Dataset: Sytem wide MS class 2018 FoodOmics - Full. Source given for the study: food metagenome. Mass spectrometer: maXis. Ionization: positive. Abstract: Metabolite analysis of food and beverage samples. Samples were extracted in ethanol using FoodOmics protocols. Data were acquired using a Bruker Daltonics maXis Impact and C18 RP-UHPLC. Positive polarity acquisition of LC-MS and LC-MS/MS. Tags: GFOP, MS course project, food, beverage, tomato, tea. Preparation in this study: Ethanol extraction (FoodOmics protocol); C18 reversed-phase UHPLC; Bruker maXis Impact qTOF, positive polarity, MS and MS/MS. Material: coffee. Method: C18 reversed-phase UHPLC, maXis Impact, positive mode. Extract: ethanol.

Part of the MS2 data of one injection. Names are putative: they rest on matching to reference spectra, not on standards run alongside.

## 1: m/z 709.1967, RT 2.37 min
163.0376 40
233.0453 7 (C12H9O5+)
255.0647 33 (C15H11O4+)
256.0661 5
283.0604 100 (C16H11O5+)
284.0648 23
295.0565 5
297.0782 8
301.0700 9 (C16H13O6+)
325.0673 24
343.0822 36 (C18H15O7+)
344.0882 7
504.4607 5
517.1347 20 (C25H25O12+ loss of C7H12O6)
518.1353 6
Assignment: The ion is C32H37O18+. Confidence 0.92.

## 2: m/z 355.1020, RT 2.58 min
117.0339 7 (C8H5O+)
135.0441 20 (C8H7O2+)
145.0281 13 (C9H5O2+)
146.0347 3
163.0387 100
164.0414 10
Assignment: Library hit: Chlorogenic Acid; C16H18O9; [M+H]+; O=C(C=Cc1ccc(O)c(O)c1)OC1CC(O)(C(=O)O)CC(O)C1O. The isomer Cryptochlorogenic acid (O=C(C=Cc1ccc(O)c(O)c1)OC1C(O)CC(O)(C(=O)O)CC1O) fits about as well. Class: Organooxygen compounds.

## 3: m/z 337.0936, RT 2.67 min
111.0436 5 (C6H7O2+)
135.0437 11 (C8H7O2+)
145.0272 10
163.0393 100
164.0427 7
181.0495 7 (C9H9O4+ loss of C7H8O4)
Assignment: Ion C16H17O8+, likely [M+H]+ of C16H16O8; structure open. Likely class: Cinnamic acids and derivatives. Confidence 0.81.
Structure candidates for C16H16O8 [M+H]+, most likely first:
- 14% Dactylifric acid, O=C(C=Cc1ccc(O)c(O)c1)OC1C=C(C(=O)O)CC(O)C1O
- 9% 3-Caffeoylquinic acid lactone, O=C(C=Cc1ccc(O)c(O)c1)OC1CC2(O)CC(OC2=O)C1O
- 7% 4-o-caffeoylshikimic acid, O=C(C=Cc1ccc(O)c(O)c1)OC1C(O)C=C(C(=O)O)CC1O
- 5% O=C(C=Cc1ccc(O)c(O)c1)OC12CC(O)C(O)C(C1)OC2=O
- 65% something else

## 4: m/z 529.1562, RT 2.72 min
117.0349 4 (C5H6FO2+)
135.0429 10
145.0276 13
163.0392 100
164.0424 12
195.0871 49 (C8H11N4O2+)
196.0913 5
527.1703 6
Assignment: The ion is best explained as C23H20F3N8O4+.

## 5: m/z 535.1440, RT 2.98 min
137.0205 13
139.0389 20 (C7H7O3+)
163.0384 33
195.0925 9
239.0667 8
241.0493 13 (C14H9O4+)
242.0555 18
255.0662 53 (C15H11O4+)
256.0641 7
257.0836 6
265.0535 8
283.0608 100 (C16H11O5+)
284.0629 18
297.0730 7
298.0693 6
301.0691 12
325.0709 44 (C18H13O6+)
325.1227 13 (C23H17O2+)
326.0684 8
343.1331 6 (C23H19O3+ loss of C2H8O10)
345.1436 6
358.1336 6
533.1707 6
533.2158 11
Assignment: The ion is C25H27O13+. Confidence 0.97.

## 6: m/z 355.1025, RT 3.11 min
89.0400 3
117.0330 6 (C8H5O+)
135.0442 20 (C8H7O2+)
145.0280 17 (C9H5O2+)
163.0392 100
164.0418 7
353.1446 4
Assignment: Putatively Chlorogenic Acid (C16H18O9, [M+H]+): c1cc(C=CC(=O)OC2CC(O)(C(=O)O)CC(O)C2O)cc(O)c1O Ambiguous: Cryptochlorogenic acid (O=C(C=Cc1ccc(O)c(O)c1)OC1C(O)CC(O)(C(=O)O)CC1O) fits too.

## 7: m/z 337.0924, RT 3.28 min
117.0337 5 (C8H5O+)
135.0436 24 (C8H7O2+)
145.0284 15 (C9H5O2+ loss of C7H12O6)
163.0387 100
164.0414 7
Assignment: Ion C16H17O8+, likely [M+H]+ of C16H16O8; structure open. Likely class: Cinnamic acids and derivatives. Confidence 0.81.
Structure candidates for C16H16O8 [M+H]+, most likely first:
- 14% Dactylifric acid, O=C(C=Cc1ccc(O)c(O)c1)OC1C=C(C(=O)O)CC(O)C1O
- 9% 3-Caffeoylquinic acid lactone, O=C(C=Cc1ccc(O)c(O)c1)OC1CC2(O)CC(OC2=O)C1O
- 7% 4-o-caffeoylshikimic acid, O=C(C=Cc1ccc(O)c(O)c1)OC1C(O)C=C(C(=O)O)CC1O
- 5% O=C(C=Cc1ccc(O)c(O)c1)OC12CC(O)C(O)C(C1)OC2=O
- 65% something else

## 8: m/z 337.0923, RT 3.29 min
117.0331 8 (C8H5O+)
135.0439 21 (C8H7O2+)
145.0281 19 (C9H5O2+ loss of C7H12O6)
163.0390 100
164.0421 6
Assignment: Ion C16H17O8+, likely [M+H]+ of C16H16O8; structure open. Likely class: Cinnamic acids and derivatives. Confidence 0.81.
Structure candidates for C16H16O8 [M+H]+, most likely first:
- 14% Dactylifric acid, O=C(C=Cc1ccc(O)c(O)c1)OC1C=C(C(=O)O)CC(O)C1O
- 9% 3-Caffeoylquinic acid lactone, O=C(C=Cc1ccc(O)c(O)c1)OC1CC2(O)CC(OC2=O)C1O
- 7% 4-o-caffeoylshikimic acid, O=C(C=Cc1ccc(O)c(O)c1)OC1C(O)C=C(C(=O)O)CC1O
- 5% O=C(C=Cc1ccc(O)c(O)c1)OC12CC(O)C(O)C(C1)OC2=O
- 65% something else

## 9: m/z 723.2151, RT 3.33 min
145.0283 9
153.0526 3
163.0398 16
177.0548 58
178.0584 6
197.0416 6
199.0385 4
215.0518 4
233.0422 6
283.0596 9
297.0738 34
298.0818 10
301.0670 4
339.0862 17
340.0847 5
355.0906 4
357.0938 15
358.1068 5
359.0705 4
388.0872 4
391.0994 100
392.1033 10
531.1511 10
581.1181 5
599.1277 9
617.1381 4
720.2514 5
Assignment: Unassigned.

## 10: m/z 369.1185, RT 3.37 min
117.0337 11 (C8H5O+)
145.0283 61 (C9H5O2+)
146.0316 5
149.0596 10 (C9H9O2+)
177.0548 100 (C10H9O3+ loss of C7H12O6)
178.0583 9
Assignment: 3-O-Feruloylquinic acid, COc1cc(C=CC(=O)OC2CC(O)(C(=O)O)CC(O)C2O)ccc1O or a close isomer (C17H20O9, [M+H]+). Confidence 0.96.
Structure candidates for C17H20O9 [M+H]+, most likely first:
- 34% 3-O-Feruloylquinic acid, COc1cc(C=CC(=O)OC2CC(O)(C(=O)O)CC(O)C2O)ccc1O
- 8% COc1ccc(C=CC(=O)OC2CC(O)(C(=O)O)CC(O)C2O)cc1O
- 4% 4-Feruloylquinic acid, COc1cc(C=CC(=O)OC2C(O)CC(O)(C(=O)O)CC2O)ccc1O
- 54% something else

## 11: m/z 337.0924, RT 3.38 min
117.0336 6 (C8H5O+)
135.0446 17 (C8H7O2+)
145.0279 15 (C9H5O2+ loss of C7H12O6)
163.0389 100
164.0424 7
204.1017 3
337.0935 3 (C16H17O8+ precursor)
Assignment: Ion C16H17O8+, likely [M+H]+ of C16H16O8; structure open. Likely class: Cinnamic acids and derivatives. Confidence 0.81.
Structure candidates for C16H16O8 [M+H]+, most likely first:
- 14% Dactylifric acid, O=C(C=Cc1ccc(O)c(O)c1)OC1C=C(C(=O)O)CC(O)C1O
- 9% 3-Caffeoylquinic acid lactone, O=C(C=Cc1ccc(O)c(O)c1)OC1CC2(O)CC(OC2=O)C1O
- 7% 4-o-caffeoylshikimic acid, O=C(C=Cc1ccc(O)c(O)c1)OC1C(O)C=C(C(=O)O)CC1O
- 5% O=C(C=Cc1ccc(O)c(O)c1)OC12CC(O)C(O)C(C1)OC2=O
- 65% something else

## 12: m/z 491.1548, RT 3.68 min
136.0740 8
137.0240 78 (C7H5O3+)
137.0596 53 (C8H9O2+)
138.0266 12
138.0659 8
143.0465 5
145.0638 6
153.1262 6
161.0598 27 (C10H9O2+)
163.0387 41
175.0435 10
177.0505 6
189.0548 100 (C11H9O3+)
190.0566 12
207.0690 8
231.0674 5
239.0695 13 (C15H11O3+)
257.0789 15
271.0957 19 (C16H15O4+)
281.0860 6 (C10H17O9+)
297.0761 21 (C17H13O5+ loss of C7H14O6)
298.0787 7
299.0923 24 (C17H15O5+ loss of C7H12O6)
300.0878 7
488.1536 7
488.2092 6
489.1728 7
489.2032 9
Assignment: The ion is C24H27O11+. Confidence 0.90.

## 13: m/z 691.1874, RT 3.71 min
110.0723 6
129.0650 4
135.0443 11 (C8H7O2+)
145.0288 10 (C9H5O2+)
156.0767 28
157.0822 3
159.0908 12
163.0394 100
164.0438 10
177.0578 4
209.0876 4
212.1071 3
240.0969 6
285.1877 4
325.1294 7 (C16H21O7+)
342.1592 9
497.1491 3
673.1727 4
688.2179 3
689.2581 6
Assignment: Ion C32H35O17+, likely [M+H]+ of C32H34O17; structure open. Confidence 0.93.
Structure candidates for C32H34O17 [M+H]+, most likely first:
- 18% O=C(C=Cc1ccc(O)c(O)c1)OC1CC(O)(C(=O)OC2(C(=O)O)CC(O)C(O)C(OC(=O)C=Cc3ccc(O)c(O)c3)C2)CC(O)C1O
- 82% something else

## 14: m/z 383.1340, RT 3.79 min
89.0378 3
117.0347 13
135.0450 20 (C8H7O2+)
136.0471 3
145.0285 63 (C9H5O2+)
146.0352 4
149.0605 15 (C9H9O2+)
151.0751 3
163.0395 79
164.0462 7
177.0543 100 (C10H9O3+)
178.0573 9
178.0807 3
Assignment: Ion C18H23O9+, likely [M+H]+ of C18H22O9; structure open. Confidence 0.93.
Structure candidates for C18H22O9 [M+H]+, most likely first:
- 44% Ethyl chlorogenate, CCOC(=O)C1(O)CC(O)C(O)C(OC(=O)C=Cc2ccc(O)c(O)c2)C1
- 6% Ethyl 4-O-caffeoylquinate, CCOC(=O)C1(O)CC(O)C(OC(=O)C=Cc2ccc(O)c(O)c2)C(O)C1
- 3% COC(=O)C1(O)CC(O)C(OC(=O)C=Cc2ccc(O)c(OC)c2)C(O)C1
- 47% something else

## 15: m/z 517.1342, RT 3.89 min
117.0340 3
135.0440 10 (C8H7O2+)
145.0279 10 (C9H5O2+)
163.0389 100
164.0420 12
Assignment: Isochlorogenic acid A, O=C(C=Cc1ccc(O)c(O)c1)OC1CC(O)(C(=O)O)CC(OC(=O)C=Cc2ccc(O)c(O)c2)C1O or a close isomer (C25H24O12, [M+H]+). Confidence 0.95.
Structure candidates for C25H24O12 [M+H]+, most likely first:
- 42% Isochlorogenic acid A, O=C(C=Cc1ccc(O)c(O)c1)OC1CC(O)(C(=O)O)CC(OC(=O)C=Cc2ccc(O)c(O)c2)C1O
- 17% 3,4-di-O-caffeoylquinic acid, O=C(C=Cc1ccc(O)c(O)c1)OC1CC(O)(C(=O)O)CC(O)C1OC(=O)C=Cc1ccc(O)c(O)c1
- 13% Cynarin, O=C(C=Cc1ccc(O)c(O)c1)OC1CC(OC(=O)C=Cc2ccc(O)c(O)c2)(C(=O)O)CC(O)C1O
- 6% 1,4-Dicaffeoylquinic acid, O=C(C=Cc1ccc(O)c(O)c1)OC1C(O)CC(OC(=O)C=Cc2ccc(O)c(O)c2)(C(=O)O)CC1O
- 22% something else

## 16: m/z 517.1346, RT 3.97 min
135.0437 11 (C8H7O2+)
145.0284 10 (C9H5O2+)
163.0388 100
164.0423 11
Assignment: Isochlorogenic acid A, O=C(C=Cc1ccc(O)c(O)c1)OC1CC(O)(C(=O)O)CC(OC(=O)C=Cc2ccc(O)c(O)c2)C1O or a close isomer (C25H24O12, [M+H]+). Confidence 0.95.
Structure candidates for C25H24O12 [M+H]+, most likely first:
- 42% Isochlorogenic acid A, O=C(C=Cc1ccc(O)c(O)c1)OC1CC(O)(C(=O)O)CC(OC(=O)C=Cc2ccc(O)c(O)c2)C1O
- 17% 3,4-di-O-caffeoylquinic acid, O=C(C=Cc1ccc(O)c(O)c1)OC1CC(O)(C(=O)O)CC(O)C1OC(=O)C=Cc1ccc(O)c(O)c1
- 13% Cynarin, O=C(C=Cc1ccc(O)c(O)c1)OC1CC(OC(=O)C=Cc2ccc(O)c(O)c2)(C(=O)O)CC(O)C1O
- 6% 1,4-Dicaffeoylquinic acid, O=C(C=Cc1ccc(O)c(O)c1)OC1C(O)CC(OC(=O)C=Cc2ccc(O)c(O)c2)(C(=O)O)CC1O
- 22% something else

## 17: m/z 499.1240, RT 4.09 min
135.0457 8
138.0556 4
145.0290 14 (C9H5O2+)
147.0443 23 (C9H7O2+)
151.0396 4 (C8H7O3+)
163.0390 100
164.0458 9
195.0879 5
214.1088 5
255.0689 4
319.0798 8
324.1457 4
496.1996 6
497.2096 10
499.1311 5
Assignment: The ion is C25H23O11+. Confidence 1.00.

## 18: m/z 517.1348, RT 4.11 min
117.0332 3
135.0444 10 (C8H7O2+)
145.0283 11 (C9H5O2+)
163.0388 100
164.0424 11
Assignment: Isochlorogenic acid A, O=C(C=Cc1ccc(O)c(O)c1)OC1CC(O)(C(=O)O)CC(OC(=O)C=Cc2ccc(O)c(O)c2)C1O or a close isomer (C25H24O12, [M+H]+). Likely class: Organooxygen compounds. Confidence 0.95.
Structure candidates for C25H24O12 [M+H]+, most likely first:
- 42% Isochlorogenic acid A, O=C(C=Cc1ccc(O)c(O)c1)OC1CC(O)(C(=O)O)CC(OC(=O)C=Cc2ccc(O)c(O)c2)C1O
- 17% 3,4-di-O-caffeoylquinic acid, O=C(C=Cc1ccc(O)c(O)c1)OC1CC(O)(C(=O)O)CC(O)C1OC(=O)C=Cc1ccc(O)c(O)c1
- 13% Cynarin, O=C(C=Cc1ccc(O)c(O)c1)OC1CC(OC(=O)C=Cc2ccc(O)c(O)c2)(C(=O)O)CC(O)C1O
- 6% 1,4-Dicaffeoylquinic acid, O=C(C=Cc1ccc(O)c(O)c1)OC1C(O)CC(OC(=O)C=Cc2ccc(O)c(O)c2)(C(=O)O)CC1O
- 22% something else

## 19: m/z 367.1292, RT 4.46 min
117.0333 6 (C8H5O+)
135.0439 22 (C8H7O2+ (*C=Cc1ccc(O)c(O)c1))
145.0281 17 (C9H5O2+)
146.0599 5 (C9H8NO+)
163.0388 100
164.0419 6
188.0704 14 (C11H10NO2+ (*C(Cc1c[nH]c2ccccc12)C(=O)O))
Assignment: [M+H]+, C20H18N2O5, O=C(C=Cc1ccc(O)c(O)c1)NC(Cc1c[nH]c2ccccc12)C(=O)O, N-Caffeoyltryptophan [level 2]

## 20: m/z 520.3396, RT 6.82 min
86.1014 4
104.1067 16 (C5H14NO+)
124.9981 9
184.0736 100 (C5H15NO4P+)
185.0754 5
258.1070 3
502.3365 4
520.3385 20 (C26H51NO7P+ precursor)
Assignment: Level 3: LPC 18:2 | C26H50NO7P | [M+H]+.

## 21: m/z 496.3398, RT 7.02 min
86.0976 4
104.1072 19 (C5H14NO+)
125.0005 8 (C2H6O4P+)
184.0735 100 (C5H15NO4P+)
185.0771 7
313.2726 4
478.3300 6 (C24H49NO6P+ loss of H2O)
496.3419 17 (C24H51NO7P+ precursor)
Assignment: LPC 16:0, C24H50NO7P, [M+H]+; lysophosphatidylcholine by its class-specific fragments.

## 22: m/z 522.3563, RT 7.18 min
104.1077 20 (C5H14NO+)
124.9982 7
184.0737 100 (C5H15NO4P+)
185.0761 8
339.2887 3
522.3574 18 (C26H53NO7P+ precursor)
Assignment: Fragments are those of a lysophosphatidylcholine. Mass fits LPC 18:1, C26H52NO7P, as [M+H]+.

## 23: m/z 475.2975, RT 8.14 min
251.0463 100 (C12H12O4P+)
252.0535 5
307.1088 100 (C16H20O4P+ loss of C12H24)
308.1141 25
363.1725 95 (C20H28O4P+ loss of C8H16)
364.1787 22
419.2350 8 (C24H36O4P+ loss of C4H8)
Assignment: Ion C28H44O4P+, likely [M+H]+ of C28H43O4P; structure open. Likely class: Organic phosphoric acids and derivatives. Confidence 0.90.
Structure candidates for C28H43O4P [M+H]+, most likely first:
- 30% bis(2,4-ditert-butylphenyl) hydrogen phosphate, CC(C)(C)c1ccc(OP(=O)(O)Oc2ccc(C(C)(C)C)cc2C(C)(C)C)c(C(C)(C)C)c1
- 7% bis(2,6-ditert-butylphenyl) hydrogen phosphate, CC(C)(C)c1cccc(C(C)(C)C)c1OP(=O)(O)Oc1c(C(C)(C)C)cccc1C(C)(C)C
- 4% CC(C)(C)CC(C)(C)c1ccc(OP(=O)(O)Oc2ccc(C(C)(C)CC(C)(C)C)cc2)cc1
- 3% bis(3,5-ditert-butylphenyl) hydrogen phosphate, CC(C)(C)c1cc(OP(=O)(O)Oc2cc(C(C)(C)C)cc(C(C)(C)C)c2)cc(C(C)(C)C)c1
- 56% something else
